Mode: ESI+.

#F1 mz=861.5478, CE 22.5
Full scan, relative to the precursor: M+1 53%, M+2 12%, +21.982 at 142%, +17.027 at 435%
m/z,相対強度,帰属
67.054,3,
81.070,4,
95.086,6,C7H11+
109.101,2,
184.073,3,
265.254,2,
339.289,19,C21H39O3+
601.520,100,C39H69O4+
676.529,3,
741.522,3,
ID: Likely formula C45H81O13P ([M+H]+, ion C45H82O13P+). RT = 7.3 min

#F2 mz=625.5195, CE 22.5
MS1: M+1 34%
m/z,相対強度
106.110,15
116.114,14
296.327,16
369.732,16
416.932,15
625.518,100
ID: No confident match or formula. RT = 7.3 min

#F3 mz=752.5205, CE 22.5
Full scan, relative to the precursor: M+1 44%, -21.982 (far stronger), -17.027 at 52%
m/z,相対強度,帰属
64.977,8,
82.018,11,
86.097,14,C5H12N+
88.008,10,
88.112,18,C5H14N+
146.982,65,C2H5NaO4P+
184.073,16,
350.863,9,
547.469,44,
569.452,100,
573.615,9,
693.444,75,C37H67NaO8P+ (loss of C3H9N)
752.519,72,precursor
ID: Likely formula C40H76NO8P ([M+Na]+, ion C40H76NNaO8P+). RT = 7.3 min

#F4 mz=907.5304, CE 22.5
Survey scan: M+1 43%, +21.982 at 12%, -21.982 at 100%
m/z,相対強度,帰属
104.860,6,
184.074,14,C9H12O4+•
283.019,100,C6H13NaO9P+
331.371,7,
625.511,9,
647.496,47,
907.522,33,precursor
ID: Likely formula C47H81O13P ([M+Na]+, ion C47H81NaO13P+). Likely class: Glycerophospholipids. RT = 7.3 min

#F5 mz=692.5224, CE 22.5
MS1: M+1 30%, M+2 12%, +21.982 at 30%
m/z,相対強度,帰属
184.073,100,C5H15NO4P+
185.076,3,
692.523,2,precursor
ID: PC 29:0, C37H74NO8P, [M+H]+; phosphatidylcholine by its class-specific fragments. RT = 7.3 min

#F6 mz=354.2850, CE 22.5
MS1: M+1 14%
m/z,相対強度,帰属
59.050,6,C3H7O+
87.044,4,
101.096,4,
103.075,100,C5H11O2+
119.070,6,C5H11O3+
163.133,3,
175.133,7,C9H19O3+ (loss of C8H21NO3)
ID: Likely formula C17H36O6 ([M+NH4]+, ion C17H40NO6+). RT = 7.3 min.
Structure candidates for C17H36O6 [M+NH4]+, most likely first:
  28% CCCCOCCOCCOCOCCOCCOCCCC
  72% none of these

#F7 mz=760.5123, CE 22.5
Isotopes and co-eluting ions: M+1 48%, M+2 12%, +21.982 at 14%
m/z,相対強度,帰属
63.945,5,
81.070,3,
95.086,5,C7H11+
121.101,2,
164.009,3,
184.073,24,
185.077,9,
186.078,6,
239.237,2,
313.273,2,
339.290,4,
575.504,100,C37H67O4+ (loss of C3H8NO6P)
619.471,4,C34H68O7P+ (loss of C6H7NO3)
ID: Lipid: PS 34:2 (C40H74NO10P, [M+H]+). RT = 7.3 min

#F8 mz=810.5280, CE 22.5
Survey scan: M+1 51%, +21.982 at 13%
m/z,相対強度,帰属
95.085,2,
107.086,2,
121.101,2,
164.008,3,
184.073,17,
185.077,3,
186.078,3,
203.180,6,C15H23+
265.253,2,
339.289,34,C21H39O3+
361.272,3,
374.268,3,
625.519,100,
669.488,8,C38H70O7P+ (loss of C6H7NO3)
ID: phosphatidylserine; PS 38:5; C44H76NO10P; [M+H]+. RT = 7.3 min

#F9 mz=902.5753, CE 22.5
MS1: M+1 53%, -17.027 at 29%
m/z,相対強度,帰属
81.070,2,
313.275,6,C19H37O3+
341.305,8,C21H41O3+
625.519,100,
ID: Level 3: PI 38:5 | C47H81O13P | [M+NH4]+. RT = 7.3 min

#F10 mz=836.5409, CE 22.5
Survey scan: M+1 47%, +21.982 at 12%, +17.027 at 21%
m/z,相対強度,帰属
75.109,4,
84.967,5,
88.045,4,
88.112,81,C5H14N+
91.021,5,
98.066,4,
98.074,5,
184.074,19,
313.684,5,
522.093,5,
576.508,6,
618.632,5,
651.536,100,
670.548,5,
ID: Lipid: PS 40:6 (C46H78NO10P, [M+H]+). RT = 7.3 min

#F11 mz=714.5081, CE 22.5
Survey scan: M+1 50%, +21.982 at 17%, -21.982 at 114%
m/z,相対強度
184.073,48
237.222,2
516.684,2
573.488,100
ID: Composition C37H74NNaO8P+; not identified further. This ion alone may not settle the call. RT = 7.3 min

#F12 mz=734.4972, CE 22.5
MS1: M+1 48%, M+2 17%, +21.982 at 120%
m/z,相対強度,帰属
61.054,3,
73.015,2,
83.086,4,
123.117,3,
184.073,47,
185.077,8,
186.079,9,
239.237,3,
313.274,8,C19H37O3+
394.276,2,
549.488,100,C35H65O4+ (loss of C3H8NO6P)
550.487,3,
ID: Fragments are those of a phosphatidylserine. Mass fits PS 32:1, C38H72NO10P, as [M+H]+. RT = 7.3 min

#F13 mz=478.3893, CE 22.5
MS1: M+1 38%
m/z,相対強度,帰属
88.112,100,C5H14N+
ID: Composition C29H52NO4+; not identified further. RT = 7.3 min

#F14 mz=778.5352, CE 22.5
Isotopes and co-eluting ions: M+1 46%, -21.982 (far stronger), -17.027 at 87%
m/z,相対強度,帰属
86.097,25,C5H12N+
88.112,6,C5H14N+
104.948,4,
146.982,46,C2H5NaO4P+
184.073,60,
185.077,7,
291.798,4,
404.776,4,
573.487,9,
595.381,5,
595.469,100,
640.257,4,
719.463,64,C39H69NaO8P+ (loss of C3H9N)
778.540,72,precursor
ID: Likely formula C42H78NO8P ([M+Na]+, ion C42H78NNaO8P+). RT = 7.3 min

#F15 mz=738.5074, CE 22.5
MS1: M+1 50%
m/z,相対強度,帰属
81.070,2,
93.070,2,
95.086,6,C7H11+
119.085,2,
121.101,5,C9H13+
203.180,6,C15H23+
311.258,29,C19H35O3+
337.272,7,C21H37O3+
361.274,2,
597.488,100,C39H65O4+ (loss of C2H8NO4P)
ID: [M+H]+ of PE 36:5, C41H72NO8P (rule-based lipid annotation). RT = 7.3 min

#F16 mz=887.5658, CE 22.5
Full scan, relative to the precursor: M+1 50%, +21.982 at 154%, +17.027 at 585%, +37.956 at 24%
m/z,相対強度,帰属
67.055,4,
81.070,5,C6H9+
128.993,3,
184.074,4,
186.933,2,
248.266,2,
251.813,3,
265.251,4,
275.986,3,
339.290,10,C21H39O3+
389.135,3,
627.534,100,C41H71O4+
663.634,3,
815.656,3,
ID: Likely formula C47H83O13P ([M+H]+, ion C47H84O13P+). RT = 7.4 min

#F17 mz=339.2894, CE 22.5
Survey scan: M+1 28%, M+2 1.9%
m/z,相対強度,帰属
57.034,2,C3H5O+
60.081,4,
69.070,4,C5H9+
71.086,3,C5H11+
81.070,5,C6H9+
83.086,11,C6H11+
88.112,4,
95.085,8,C7H11+
97.101,4,C7H13+
109.101,9,C8H13+
121.101,4,C9H13+
135.117,3,C10H15+
149.133,2,C11H17+ (loss of C10H22O3)
339.289,100,precursor
ID: Composition C21H39O3+; not identified further. Possibly formed in the source. RT = 7.4 min

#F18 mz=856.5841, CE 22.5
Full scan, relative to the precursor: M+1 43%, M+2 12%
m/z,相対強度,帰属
184.073,100,C5H15NO4P+
758.473,25,C43H69NO8P+ (loss of C7H14)
856.590,2,precursor
ID: Level 3: PC 42:9 | C50H82NO8P | [M+H]+. RT = 7.4 min

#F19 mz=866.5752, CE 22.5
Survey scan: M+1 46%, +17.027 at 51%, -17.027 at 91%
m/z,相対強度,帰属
116.918,2,
132.841,3,
146.883,3,
265.253,3,
273.084,3,
300.690,3,
417.136,3,
419.221,3,
589.519,100,C38H69O4+
621.811,3,
654.895,4,
768.539,4,
832.214,3,
862.715,3,
ID: [M+NH4]+ of PI 35:2, C44H81O13P (rule-based lipid annotation). Only the total of carbons and double bonds is known. RT = 7.4 min

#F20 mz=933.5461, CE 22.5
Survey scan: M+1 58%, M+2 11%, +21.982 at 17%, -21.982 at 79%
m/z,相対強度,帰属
196.772,5,
283.019,100,C6H13NaO9P+
430.528,7,
508.941,7,
608.037,7,
651.535,11,
673.516,33,
933.533,35,
ID: Lipid PI 40:6 (C49H83O13P, [M+Na]+); chains and positions are not fixed. RT = 7.4 min

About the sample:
Species: Homo sapiens
MS platform: Thermo Q Exactive Orbitrap
Run details: time: 24 h; material: HepG2 cells; treatment: untreated control; method: Reversed phase; Acquity CSH C18 (100 x 2.1mm, 1.7um); strain: HepG2; variable: Control
Study: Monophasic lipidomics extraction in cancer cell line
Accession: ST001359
